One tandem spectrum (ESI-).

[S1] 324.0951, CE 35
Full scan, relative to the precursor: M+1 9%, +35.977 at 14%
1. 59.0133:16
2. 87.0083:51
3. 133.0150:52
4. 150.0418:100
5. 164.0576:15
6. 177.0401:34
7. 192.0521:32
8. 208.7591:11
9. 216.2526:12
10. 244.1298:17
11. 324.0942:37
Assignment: Ion C12H14N5O6-, likely [M-H]- of C12H15N5O6; structure open. Observed at 178 s.
Ranked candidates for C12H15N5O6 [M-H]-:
CC(=O)Nc1nc2c(ncn2C2OC(CO)C(O)C2O)c(=O)[nH]1, p=10%
CC(=O)C1(n2cnc3c(=O)[nH]c(N)nc32)OC(CO)C(O)C1O, p=3%
CCOC(=O)C1OC(n2cnc3c(=O)[nH]c(N)nc32)C(O)C1O (in silico), p=3%
not listed, p=84%
Peak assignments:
m/z 324.0942 C12H14N5O6- precursor
m/z 192.0521 C7H6N5O2-
m/z 177.0401 C6H9O6-
m/z 164.0576 C6H6N5O-
m/z 150.0418 C5H4N5O-
m/z 87.0083 C3H3O3-
m/z 59.0133 C2H3O2-

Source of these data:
Species: Vibrio cholerae
Acquired on: Thermo Fusion Orbitrap
Sample metadata: method: hilic neg; strain: N16961 background; material: bacterial cells; genotype: wild type; sample source: Bacterial origin
Study: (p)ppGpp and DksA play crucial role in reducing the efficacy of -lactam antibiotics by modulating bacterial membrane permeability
